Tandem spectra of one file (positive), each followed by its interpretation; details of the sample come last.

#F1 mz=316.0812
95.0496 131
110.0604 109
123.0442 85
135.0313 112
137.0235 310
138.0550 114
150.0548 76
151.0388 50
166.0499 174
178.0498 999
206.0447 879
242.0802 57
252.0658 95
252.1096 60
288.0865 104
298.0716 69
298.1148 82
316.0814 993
Ion C16H14NO6+, likely [M+H]+ of C16H13NO6; structure open. Estimated probability 0.94. Collision energy 27.5.
Peak assignments: m/z 95.0496 C6H7O+; m/z 110.0604 C6H8NO+; m/z 123.0442 C7H7O2+; m/z 135.0313 C7H5NO2+•; m/z 137.0235 C7H5O3+; m/z 138.0550 C7H8NO2+; m/z 150.0548 C8H8NO2+; m/z 151.0388 C8H7O3+; m/z 166.0499 C8H8NO3+; m/z 178.0498 C9H8NO3+; m/z 206.0447 C10H8NO4+; m/z 252.0658 C15H10NO3+ (CH2O2 + H2O lost); m/z 288.0865 C15H14NO5+ (CO lost); m/z 298.0716 C16H12NO5+ (H2O lost); m/z 316.0814 C16H14NO6+ precursor

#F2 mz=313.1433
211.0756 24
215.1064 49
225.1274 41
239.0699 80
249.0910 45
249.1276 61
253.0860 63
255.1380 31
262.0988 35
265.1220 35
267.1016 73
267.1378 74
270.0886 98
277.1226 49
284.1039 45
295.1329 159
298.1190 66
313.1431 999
Ion C19H21O4+, likely [M+H]+ of C19H20O4; structure open. Class: Prenol lipids. Estimated probability 0.92. Collision energy 27.5.
Peak assignments: m/z 211.0756 C14H11O2+; m/z 215.1064 C14H15O2+ (C5H6O2 lost); m/z 225.1274 C16H17O+ (C3H4O3 lost); m/z 239.0699 C15H11O3+ (C4H10O lost); m/z 249.0910 C17H13O2+ (C2H8O2 lost); m/z 249.1276 C18H17O+ (CH2O2 + H2O lost); m/z 253.0860 C16H13O3+ (C3H8O lost); m/z 255.1380 C17H19O2+ (C2H2O2 lost); m/z 262.0988 C18H14O2+•; m/z 265.1220 C18H17O2+ (CH4O2 lost); m/z 267.1016 C17H15O3+ (C2H6O lost); m/z 267.1378 C18H19O2+ (CH2O2 lost); m/z 270.0886 C16H14O4+•; m/z 277.1226 C19H17O2+ (2 H2O lost); m/z 284.1039 C17H16O4+•; m/z 295.1329 C19H19O3+ (H2O lost); m/z 313.1431 C19H21O4+ precursor
Ranked candidates for C19H20O4 [M+H]+: CC1(C)CCCc2c1ccc1c2C(=O)C(=O)C2C(CO)=COC12, p=17%; CC1=COC2c3ccc4c(c3C(=O)C(=O)C12)CCCC4(C)CO, p=8%; other, p=75%

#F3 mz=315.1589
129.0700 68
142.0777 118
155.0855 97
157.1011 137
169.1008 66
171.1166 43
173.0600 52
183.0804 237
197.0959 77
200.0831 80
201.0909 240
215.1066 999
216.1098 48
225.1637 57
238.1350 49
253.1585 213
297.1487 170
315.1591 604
The ion is C19H23O4+. Estimated probability 0.99. Collision energy 27.5.
Peak assignments: m/z 129.0700 C10H9+; m/z 142.0777 C11H10+•; m/z 155.0855 C12H11+; m/z 157.1011 C12H13+; m/z 169.1008 C13H13+; m/z 171.1166 C13H15+; m/z 173.0600 C11H9O2+; m/z 183.0804 C13H11O+; m/z 197.0959 C14H13O+; m/z 201.0909 C13H13O2+; m/z 215.1066 C14H15O2+; m/z 225.1637 C17H21+ (C2H2O4 lost); m/z 253.1585 C18H21O+ (CH2O3 lost); m/z 297.1487 C19H21O3+ (H2O lost); m/z 315.1591 C19H23O4+ precursor

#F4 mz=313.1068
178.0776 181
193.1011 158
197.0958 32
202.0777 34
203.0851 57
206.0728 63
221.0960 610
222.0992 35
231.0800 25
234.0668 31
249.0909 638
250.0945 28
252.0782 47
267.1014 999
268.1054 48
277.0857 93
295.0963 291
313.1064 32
Ion C18H17O5+, likely [M+H]+ of C18H16O5; structure open. Estimated probability 0.85. Collision energy 27.5.
Peak assignments: m/z 178.0776 C14H10+•; m/z 193.1011 C15H13+; m/z 203.0851 C16H11+; m/z 221.0960 C16H13O+ (C2H4O4 lost); m/z 249.0909 C17H13O2+ (CH2O2 + H2O lost); m/z 267.1014 C17H15O3+ (CH2O2 lost); m/z 277.0857 C18H13O3+ (2 H2O lost); m/z 295.0963 C18H15O4+ (H2O lost); m/z 313.1064 C18H17O5+ precursor

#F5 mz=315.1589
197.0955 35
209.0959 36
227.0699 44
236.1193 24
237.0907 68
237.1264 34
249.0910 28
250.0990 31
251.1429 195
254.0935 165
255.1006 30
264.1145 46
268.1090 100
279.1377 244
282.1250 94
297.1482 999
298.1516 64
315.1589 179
Level 3: related to the [M+H]+ ion of Cryptotanshinone, CC1COC2=C1C(=O)C(=O)c1c2ccc2c1CCCC2(C)C, with +H2O (+18.0106 Da). (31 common, 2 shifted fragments) That gives C19H23O4+. Most simply water added: a hydrated form, or a less dehydrated ion of the same compound, position undetermined. The scaffold is a hypothesis. Collision energy 27.5.
Peak assignments: m/z 197.0955 C14H13O+; m/z 209.0959 C15H13O+; m/z 227.0699 C14H11O3+ (C5H12O lost); m/z 237.0907 C16H13O2+ (C3H10O2 lost); m/z 249.0910 C17H13O2+ (C2H10O2 lost); m/z 251.1429 C18H19O+ (CH2O2 + H2O lost); m/z 254.0935 C16H14O3+•; m/z 268.1090 C17H16O3+•; m/z 279.1377 C19H19O2+ (2 H2O lost); m/z 297.1482 C19H21O3+ (H2O lost); m/z 315.1589 C19H23O4+ precursor

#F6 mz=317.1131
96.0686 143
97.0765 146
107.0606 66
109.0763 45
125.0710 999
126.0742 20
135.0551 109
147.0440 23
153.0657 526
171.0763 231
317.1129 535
Best ion formula, uncertain: C16H17N2O5+. Estimated probability 0.58. Collision energy 27.5.
Peak assignments: m/z 97.0765 C5H9N2+; m/z 107.0606 C6H7N2+; m/z 109.0763 C6H9N2+; m/z 125.0710 C6H9N2O+; m/z 135.0551 C7H7N2O+; m/z 153.0657 C7H9N2O2+; m/z 171.0763 C7H11N2O3+; m/z 317.1129 C16H17N2O5+ precursor

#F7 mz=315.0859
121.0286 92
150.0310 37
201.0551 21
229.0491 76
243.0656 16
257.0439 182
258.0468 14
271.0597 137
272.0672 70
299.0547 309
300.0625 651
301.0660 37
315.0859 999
[M+H]+, C17H14O6, COc1cc(O)c2c(=O)c(OC)c(-c3ccc(O)cc3)oc2c1, Jaranol [level 2]. Belongs to Flavonoids. Collision energy 27.5.
Peak assignments: m/z 121.0286 C7H5O2+; m/z 201.0551 C12H9O3+; m/z 229.0491 C13H9O4+ (C4H6O2 lost); m/z 243.0656 C14H11O4+ (C3H4O2 lost); m/z 257.0439 C14H9O5+ (C3H6O lost); m/z 271.0597 C15H11O5+ (C2H4O lost); m/z 299.0547 C16H11O6+ (CH4 lost); m/z 300.0625 C16H12O6+•; m/z 315.0859 C17H15O6+ precursor

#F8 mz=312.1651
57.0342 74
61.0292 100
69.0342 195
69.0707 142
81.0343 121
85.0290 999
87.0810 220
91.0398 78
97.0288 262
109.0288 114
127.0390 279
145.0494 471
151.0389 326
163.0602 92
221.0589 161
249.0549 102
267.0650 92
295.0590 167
Ion C12H26NO8+, likely [M+NH4]+ of C12H22O8; structure open. Estimated probability 0.94. Collision energy 27.5.
Peak assignments: m/z 57.0342 C3H5O+; m/z 61.0292 C2H5O2+; m/z 69.0342 C4H5O+; m/z 69.0707 C5H9+; m/z 81.0343 C5H5O+; m/z 85.0290 C4H5O2+; m/z 87.0810 C5H11O+; m/z 91.0398 C3H7O3+; m/z 97.0288 C5H5O2+; m/z 109.0288 C6H5O2+; m/z 127.0390 C6H7O3+; m/z 145.0494 C6H9O4+; m/z 151.0389 C8H7O3+; m/z 163.0602 C6H11O5+

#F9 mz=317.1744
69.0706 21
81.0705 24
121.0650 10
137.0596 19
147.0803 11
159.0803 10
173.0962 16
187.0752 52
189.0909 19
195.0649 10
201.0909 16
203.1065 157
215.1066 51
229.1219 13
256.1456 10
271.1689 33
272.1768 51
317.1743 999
Ion C19H25O4+, likely [M+H]+ of C19H24O4; structure open. Estimated probability 0.83. Collision energy 27.5.
Peak assignments: m/z 69.0706 C5H9+; m/z 81.0705 C6H9+; m/z 121.0650 C8H9O+; m/z 137.0596 C8H9O2+; m/z 147.0803 C10H11O+; m/z 159.0803 C11H11O+; m/z 173.0962 C12H13O+; m/z 187.0752 C12H11O2+; m/z 189.0909 C12H13O2+; m/z 195.0649 C10H11O4+; m/z 201.0909 C13H13O2+; m/z 203.1065 C13H15O2+; m/z 215.1066 C14H15O2+; m/z 229.1219 C15H17O2+ (C4H8O2 lost); m/z 271.1689 C18H23O2+ (CH2O2 lost); m/z 272.1768 C18H24O2+•; m/z 317.1743 C19H25O4+ precursor

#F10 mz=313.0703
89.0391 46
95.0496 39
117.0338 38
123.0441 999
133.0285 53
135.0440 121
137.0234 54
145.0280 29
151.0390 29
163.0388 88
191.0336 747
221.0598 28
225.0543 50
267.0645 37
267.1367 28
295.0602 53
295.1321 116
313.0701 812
The ion is C17H13O6+. Estimated probability 0.99. Collision energy 27.5.
Peak assignments: m/z 89.0391 C7H5+; m/z 123.0441 C7H7O2+; m/z 133.0285 C8H5O2+; m/z 135.0440 C8H7O2+; m/z 137.0234 C7H5O3+; m/z 163.0388 C9H7O3+; m/z 191.0336 C10H7O4+; m/z 225.0543 C14H9O3+ (C3H4O3 lost); m/z 295.0602 C17H11O5+ (H2O lost); m/z 313.0701 C17H13O6+ precursor

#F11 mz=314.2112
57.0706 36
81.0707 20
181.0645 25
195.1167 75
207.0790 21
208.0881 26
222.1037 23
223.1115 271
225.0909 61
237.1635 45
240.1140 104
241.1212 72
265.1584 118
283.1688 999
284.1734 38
The ion is C20H28NO2+. Estimated probability 0.97. Collision energy 27.5.
Peak assignments: m/z 195.1167 C15H15+; m/z 237.1635 C18H21+ (C2H7NO2 lost); m/z 240.1140 C16H16O2+•; m/z 265.1584 C19H21O+ (CH7NO lost); m/z 283.1688 C19H23O2+ (CH5N lost)

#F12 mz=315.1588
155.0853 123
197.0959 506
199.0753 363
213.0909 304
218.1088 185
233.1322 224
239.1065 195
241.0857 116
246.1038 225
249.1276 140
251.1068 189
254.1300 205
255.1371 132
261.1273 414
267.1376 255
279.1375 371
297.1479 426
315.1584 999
The ion is C19H23O4+. Estimated probability 0.99. Collision energy 27.5.
Peak assignments: m/z 155.0853 C12H11+; m/z 197.0959 C14H13O+; m/z 199.0753 C13H11O2+; m/z 213.0909 C14H13O2+; m/z 218.1088 C17H14+•; m/z 233.1322 C18H17+ (CH6O4 lost); m/z 239.1065 C16H15O2+ (C3H8O2 lost); m/z 241.0857 C15H13O3+ (C4H10O lost); m/z 246.1038 C18H14O+•; m/z 249.1276 C18H17O+ (CH6O3 lost); m/z 251.1068 C17H15O2+ (C2H8O2 lost); m/z 254.1300 C17H18O2+•; m/z 261.1273 C19H17O+ (3 H2O lost); m/z 267.1376 C18H19O2+ (CH4O2 lost); m/z 279.1375 C19H19O2+ (2 H2O lost); m/z 315.1584 C19H23O4+ precursor

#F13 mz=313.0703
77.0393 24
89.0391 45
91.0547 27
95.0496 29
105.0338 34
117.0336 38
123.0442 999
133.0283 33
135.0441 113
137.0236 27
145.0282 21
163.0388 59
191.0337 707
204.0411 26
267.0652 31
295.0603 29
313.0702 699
The ion is C17H13O6+. Estimated probability 0.99. Collision energy 27.5.
Peak assignments: m/z 89.0391 C7H5+; m/z 123.0442 C7H7O2+; m/z 135.0441 C8H7O2+; m/z 163.0388 C9H7O3+; m/z 191.0337 C10H7O4+; m/z 313.0702 C17H13O6+ precursor

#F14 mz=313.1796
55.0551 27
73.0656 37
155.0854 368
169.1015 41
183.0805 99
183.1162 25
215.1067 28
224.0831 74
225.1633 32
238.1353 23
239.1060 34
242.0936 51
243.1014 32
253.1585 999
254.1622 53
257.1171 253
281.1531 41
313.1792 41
The ion is C20H25O3+. Estimated probability 0.99. Collision energy 27.5.
Peak assignments: m/z 155.0854 C12H11+; m/z 169.1015 C13H13+; m/z 183.0805 C13H11O+; m/z 253.1585 C18H21O+ (C2H4O2 lost); m/z 257.1171 C16H17O3+ (C4H8 lost); m/z 281.1531 C19H21O2+ (CH4O lost); m/z 313.1792 C20H25O3+ precursor

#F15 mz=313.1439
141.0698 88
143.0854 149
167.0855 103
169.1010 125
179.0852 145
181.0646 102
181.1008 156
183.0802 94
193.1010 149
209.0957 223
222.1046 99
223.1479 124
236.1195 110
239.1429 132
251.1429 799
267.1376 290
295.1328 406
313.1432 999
The ion is C19H21O4+. Estimated probability 1.00. Collision energy 27.5.
Peak assignments: m/z 141.0698 C11H9+; m/z 143.0854 C11H11+; m/z 167.0855 C13H11+; m/z 169.1010 C13H13+; m/z 179.0852 C14H11+; m/z 181.0646 C13H9O+; m/z 181.1008 C14H13+; m/z 183.0802 C13H11O+; m/z 193.1010 C15H13+; m/z 209.0957 C15H13O+; m/z 222.1046 C16H14O+•; m/z 223.1479 C17H19+ (C2H2O4 lost); m/z 236.1195 C17H16O+•; m/z 239.1429 C17H19O+ (C2H2O3 lost); m/z 251.1429 C18H19O+ (CH2O3 lost); m/z 267.1376 C18H19O2+ (CH2O2 lost); m/z 295.1328 C19H19O3+ (H2O lost); m/z 313.1432 C19H21O4+ precursor

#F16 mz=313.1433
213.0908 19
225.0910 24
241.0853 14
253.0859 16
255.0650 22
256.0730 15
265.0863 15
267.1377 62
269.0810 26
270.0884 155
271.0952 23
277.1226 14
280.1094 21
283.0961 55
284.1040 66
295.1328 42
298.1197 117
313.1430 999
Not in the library, but it fragments like Cryptotanshinone (CC1COC2=C1C(=O)C(=O)c1c2ccc2c1CCCC2(C)C) offset by +15.9949 = +O. (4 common, 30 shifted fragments) That gives C19H20O4 ([M+H]+). Most simply an extra oxygen (hydroxylated or oxidized form), position undetermined. The scaffold is a hypothesis. Collision energy 27.5.
Peak assignments: m/z 213.0908 C14H13O2+; m/z 225.0910 C15H13O2+ (C4H8O2 lost); m/z 241.0853 C15H13O3+ (C4H8O lost); m/z 253.0859 C16H13O3+ (C3H8O lost); m/z 255.0650 C15H11O4+ (C4H10 lost); m/z 265.0863 C17H13O3+ (C2H8O lost); m/z 267.1377 C18H19O2+ (CH2O2 lost); m/z 269.0810 C16H13O4+ (C3H8 lost); m/z 270.0884 C16H14O4+•; m/z 277.1226 C19H17O2+ (2 H2O lost); m/z 280.1094 C18H16O3+•; m/z 283.0961 C17H15O4+ (C2H6 lost); m/z 284.1040 C17H16O4+•; m/z 295.1328 C19H19O3+ (H2O lost); m/z 298.1197 C18H18O4+•; m/z 313.1430 C19H21O4+ precursor

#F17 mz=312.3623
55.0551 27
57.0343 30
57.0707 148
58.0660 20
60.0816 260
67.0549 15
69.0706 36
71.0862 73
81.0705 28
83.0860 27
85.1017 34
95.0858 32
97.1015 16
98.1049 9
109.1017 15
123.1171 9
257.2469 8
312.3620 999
The ion is C21H46N+. Estimated probability 0.99. Collision energy 27.5.
Peak assignments: m/z 55.0551 C4H7+; m/z 57.0707 C4H9+; m/z 58.0660 C3H8N+; m/z 60.0816 C3H10N+; m/z 69.0706 C5H9+; m/z 71.0862 C5H11+; m/z 83.0860 C6H11+; m/z 85.1017 C6H13+; m/z 97.1015 C7H13+; m/z 312.3620 C21H46N+ precursor
Ranked candidates for C21H46N [M]+: trimethyl(octadecyl)azanium, CCCCCCCCCCCCCCCCCC[N+](C)(C)C, p=33%; other, p=67%

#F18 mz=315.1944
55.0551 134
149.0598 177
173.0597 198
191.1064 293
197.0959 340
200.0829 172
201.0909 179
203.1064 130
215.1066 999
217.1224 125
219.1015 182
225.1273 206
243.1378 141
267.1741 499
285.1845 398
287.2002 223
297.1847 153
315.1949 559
The ion is C20H27O3+. Estimated probability 1.00. Collision energy 27.5.
Peak assignments: m/z 55.0551 C4H7+; m/z 149.0598 C9H9O2+; m/z 173.0597 C11H9O2+; m/z 191.1064 C12H15O2+; m/z 197.0959 C14H13O+; m/z 200.0829 C13H12O2+•; m/z 201.0909 C13H13O2+; m/z 203.1064 C13H15O2+; m/z 215.1066 C14H15O2+; m/z 217.1224 C14H17O2+ (C6H10O lost); m/z 219.1015 C13H15O3+ (C7H12 lost); m/z 225.1273 C16H17O+ (C4H10O2 lost); m/z 243.1378 C16H19O2+ (C4H8O lost); m/z 267.1741 C19H23O+ (CH4O2 lost); m/z 285.1845 C19H25O2+ (CH2O lost); m/z 287.2002 C19H27O2+ (CO lost); m/z 297.1847 C20H25O2+ (H2O lost); m/z 315.1949 C20H27O3+ precursor
Ranked candidates for C20H28O4 [M+H-H2O]+: Carnosic acid, CC(C)c1cc2c(c(O)c1O)C1(C(=O)O)CCCC(C)(C)C1CC2, p=30%; Horminone, CC(C)C1=C(O)C2=C(C(=O)C1=O)C1(C)CCCC(C)(C)C1CC2O, p=5%; 2,11,12-Trihydroxy-7,20-epoxy-8,11,13-abietatriene, CC(C)c1cc2c(c(O)c1O)C13COC2CC1C(C)(C)CC(O)C3, p=4%; other, p=61%

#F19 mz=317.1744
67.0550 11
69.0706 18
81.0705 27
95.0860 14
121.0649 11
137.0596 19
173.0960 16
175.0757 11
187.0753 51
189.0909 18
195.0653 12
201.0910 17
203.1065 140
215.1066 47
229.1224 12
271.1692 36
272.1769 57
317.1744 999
Ion C19H25O4+, likely [M+H]+ of C19H24O4; structure open. Estimated probability 0.83. Collision energy 27.5.
Peak assignments: m/z 67.0550 C5H7+; m/z 69.0706 C5H9+; m/z 81.0705 C6H9+; m/z 95.0860 C7H11+; m/z 121.0649 C8H9O+; m/z 137.0596 C8H9O2+; m/z 173.0960 C12H13O+; m/z 175.0757 C11H11O2+; m/z 187.0753 C12H11O2+; m/z 189.0909 C12H13O2+; m/z 195.0653 C10H11O4+; m/z 201.0910 C13H13O2+; m/z 203.1065 C13H15O2+; m/z 215.1066 C14H15O2+; m/z 229.1224 C15H17O2+ (C4H8O2 lost); m/z 271.1692 C18H23O2+ (CH2O2 lost); m/z 272.1769 C18H24O2+•; m/z 317.1744 C19H25O4+ precursor

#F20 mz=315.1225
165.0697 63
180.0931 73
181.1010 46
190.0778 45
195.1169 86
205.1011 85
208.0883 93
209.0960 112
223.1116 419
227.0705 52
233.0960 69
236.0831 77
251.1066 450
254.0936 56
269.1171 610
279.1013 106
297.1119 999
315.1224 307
Ion C18H19O5+, likely [M+H]+ of C18H18O5; structure open. Estimated probability 0.99. Collision energy 27.5.
Peak assignments: m/z 165.0697 C13H9+; m/z 181.1010 C14H13+; m/z 195.1169 C15H15+; m/z 205.1011 C16H13+; m/z 209.0960 C15H13O+; m/z 223.1116 C16H15O+ (C2H4O4 lost); m/z 227.0705 C14H11O3+ (C4H8O2 lost); m/z 233.0960 C17H13O+ (CH6O4 lost); m/z 251.1066 C17H15O2+ (CH2O2 + H2O lost); m/z 269.1171 C17H17O3+ (CH2O2 lost); m/z 279.1013 C18H15O3+ (2 H2O lost); m/z 297.1119 C18H17O4+ (H2O lost); m/z 315.1224 C18H19O5+ precursor

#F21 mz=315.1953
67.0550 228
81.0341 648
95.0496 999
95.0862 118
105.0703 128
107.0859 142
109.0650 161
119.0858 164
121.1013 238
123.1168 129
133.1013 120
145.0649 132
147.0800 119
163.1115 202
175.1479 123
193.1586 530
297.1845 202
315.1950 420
The ion is C20H27O3+. Estimated probability 1.00. Collision energy 27.5.
Peak assignments: m/z 67.0550 C5H7+; m/z 81.0341 C5H5O+; m/z 95.0496 C6H7O+; m/z 95.0862 C7H11+; m/z 105.0703 C8H9+; m/z 107.0859 C8H11+; m/z 109.0650 C7H9O+; m/z 119.0858 C9H11+; m/z 121.1013 C9H13+; m/z 123.1168 C9H15+; m/z 133.1013 C10H13+; m/z 145.0649 C10H9O+; m/z 147.0800 C10H11O+; m/z 163.1115 C11H15O+; m/z 175.1479 C13H19+; m/z 193.1586 C13H21O+; m/z 297.1845 C20H25O2+ (H2O lost); m/z 315.1950 C20H27O3+ precursor

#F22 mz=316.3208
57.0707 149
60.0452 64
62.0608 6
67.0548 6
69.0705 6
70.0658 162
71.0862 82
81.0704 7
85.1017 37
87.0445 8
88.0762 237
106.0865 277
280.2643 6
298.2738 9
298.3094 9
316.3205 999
The ion is C19H42NO2+. Estimated probability 1.00. Collision energy 27.5.
Peak assignments: m/z 57.0707 C4H9+; m/z 71.0862 C5H11+; m/z 85.1017 C6H13+; m/z 316.3205 C19H42NO2+ precursor

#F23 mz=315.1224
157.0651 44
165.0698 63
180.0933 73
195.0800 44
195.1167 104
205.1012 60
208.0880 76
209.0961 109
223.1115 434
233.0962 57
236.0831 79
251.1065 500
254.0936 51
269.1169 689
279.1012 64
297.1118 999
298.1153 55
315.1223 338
Ion C18H19O5+, likely [M+H]+ of C18H18O5; structure open. Estimated probability 0.99. Collision energy 27.5.
Peak assignments: m/z 157.0651 C11H9O+; m/z 165.0698 C13H9+; m/z 195.0800 C14H11O+; m/z 195.1167 C15H15+; m/z 205.1012 C16H13+; m/z 209.0961 C15H13O+; m/z 223.1115 C16H15O+ (C2H4O4 lost); m/z 233.0962 C17H13O+ (CH6O4 lost); m/z 251.1065 C17H15O2+ (CH2O2 + H2O lost); m/z 269.1169 C17H17O3+ (CH2O2 lost); m/z 279.1012 C18H15O3+ (2 H2O lost); m/z 297.1118 C18H17O4+ (H2O lost); m/z 315.1223 C18H19O5+ precursor

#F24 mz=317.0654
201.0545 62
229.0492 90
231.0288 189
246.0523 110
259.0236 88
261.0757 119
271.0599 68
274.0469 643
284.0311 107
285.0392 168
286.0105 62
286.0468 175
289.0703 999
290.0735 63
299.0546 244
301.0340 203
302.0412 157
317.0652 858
The ion is C16H13O7+. Estimated probability 1.00. Collision energy 27.5.
Peak assignments: m/z 201.0545 C12H9O3+; m/z 229.0492 C13H9O4+ (C3H4O3 lost); m/z 231.0288 C12H7O5+ (C4H6O2 lost); m/z 246.0523 C13H10O5+•; m/z 259.0236 C13H7O6+ (C3H6O lost); m/z 261.0757 C14H13O5+ (C2O2 lost); m/z 271.0599 C15H11O5+ (CH2O2 lost); m/z 274.0469 C14H10O6+•; m/z 284.0311 C15H8O6+•; m/z 285.0392 C15H9O6+ (CH4O lost); m/z 286.0468 C15H10O6+•; m/z 289.0703 C15H13O6+ (CO lost); m/z 299.0546 C16H11O6+ (H2O lost); m/z 301.0340 C15H9O7+ (CH4 lost); m/z 317.0652 C16H13O7+ precursor

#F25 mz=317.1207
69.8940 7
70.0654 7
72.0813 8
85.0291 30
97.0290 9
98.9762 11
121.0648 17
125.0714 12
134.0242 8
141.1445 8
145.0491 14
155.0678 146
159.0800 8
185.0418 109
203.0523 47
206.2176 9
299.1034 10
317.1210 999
Ion C12H22NaO8+, likely [M+Na]+ of C12H22O8; structure open. Estimated probability 0.96. Collision energy 27.5.
Peak assignments: m/z 85.0291 C4H5O2+; m/z 97.0290 C5H5O2+; m/z 121.0648 C8H9O+; m/z 145.0491 C6H9O4+; m/z 155.0678 C6H12NaO3+; m/z 159.0800 C11H11O+; m/z 185.0418 C6H10NaO5+; m/z 203.0523 C6H12NaO6+; m/z 317.1210 C12H22NaO8+ precursor

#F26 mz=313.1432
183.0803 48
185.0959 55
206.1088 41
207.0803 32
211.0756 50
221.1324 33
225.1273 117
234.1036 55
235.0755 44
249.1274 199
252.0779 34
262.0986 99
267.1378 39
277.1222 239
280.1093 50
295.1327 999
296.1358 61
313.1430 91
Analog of Tanshinone Iia (Cc1coc2c1C(=O)C(=O)c1c-2ccc2c1CCCC2(C)C); mass difference +18.0106, +H2O. 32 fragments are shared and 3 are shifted. That gives C19H21O4+. The scaffold is a hypothesis. Collision energy 27.5.
Peak assignments: m/z 183.0803 C13H11O+; m/z 207.0803 C15H11O+; m/z 221.1324 C17H17+ (C2H4O4 lost); m/z 225.1273 C16H17O+ (C3H4O3 lost); m/z 235.0755 C16H11O2+ (C3H10O2 lost); m/z 249.1274 C18H17O+ (CH2O2 + H2O lost); m/z 267.1378 C18H19O2+ (CH2O2 lost); m/z 277.1222 C19H17O2+ (2 H2O lost); m/z 295.1327 C19H19O3+ (H2O lost); m/z 313.1430 C19H21O4+ precursor

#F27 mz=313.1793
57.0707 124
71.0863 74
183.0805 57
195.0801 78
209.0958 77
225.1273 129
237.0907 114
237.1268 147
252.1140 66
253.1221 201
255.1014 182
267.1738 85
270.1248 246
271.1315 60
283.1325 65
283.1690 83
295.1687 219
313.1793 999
Ion C20H25O3+, likely [M+H]+ of C20H24O3; structure open. Estimated probability 0.91. Collision energy 27.5.
Peak assignments: m/z 57.0707 C4H9+; m/z 71.0863 C5H11+; m/z 183.0805 C13H11O+; m/z 195.0801 C14H11O+; m/z 209.0958 C15H13O+; m/z 225.1273 C16H17O+ (C4H8O2 lost); m/z 237.1268 C17H17O+ (C3H8O2 lost); m/z 252.1140 C17H16O2+•; m/z 253.1221 C17H17O2+ (C3H8O lost); m/z 255.1014 C16H15O3+ (C4H10 lost); m/z 267.1738 C19H23O+ (CH2O2 lost); m/z 270.1248 C17H18O3+•; m/z 283.1325 C18H19O3+ (C2H6 lost); m/z 283.1690 C19H23O2+ (CH2O lost); m/z 295.1687 C20H23O2+ (H2O lost); m/z 313.1793 C20H25O3+ precursor

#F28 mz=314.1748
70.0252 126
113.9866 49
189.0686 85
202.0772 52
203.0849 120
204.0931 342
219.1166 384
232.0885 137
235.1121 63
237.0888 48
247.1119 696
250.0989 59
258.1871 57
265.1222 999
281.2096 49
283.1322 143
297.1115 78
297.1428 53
The ion is C19H24NO3+. Estimated probability 0.97. Collision energy 27.5.
Peak assignments: m/z 203.0849 C16H11+; m/z 204.0931 C16H12+•; m/z 219.1166 C17H15+ (C2H9NO3 lost); m/z 232.0885 C17H12O+•; m/z 235.1121 C17H15O+ (C2H9NO2 lost); m/z 247.1119 C18H15O+ (CH9NO2 lost); m/z 265.1222 C18H17O2+ (CH7NO lost)

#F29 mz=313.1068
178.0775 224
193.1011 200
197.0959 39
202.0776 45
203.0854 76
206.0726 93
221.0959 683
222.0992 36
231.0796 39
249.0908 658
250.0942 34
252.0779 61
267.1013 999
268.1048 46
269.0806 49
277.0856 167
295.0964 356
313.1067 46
The ion is C18H17O5+. Estimated probability 1.00. Collision energy 27.5.
Peak assignments: m/z 178.0775 C14H10+•; m/z 193.1011 C15H13+; m/z 203.0854 C16H11+; m/z 221.0959 C16H13O+ (C2H4O4 lost); m/z 249.0908 C17H13O2+ (CH2O2 + H2O lost); m/z 267.1013 C17H15O3+ (CH2O2 lost); m/z 269.0806 C16H13O4+ (C2H4O lost); m/z 277.0856 C18H13O3+ (2 H2O lost); m/z 295.0964 C18H15O4+ (H2O lost); m/z 313.1067 C18H17O5+ precursor
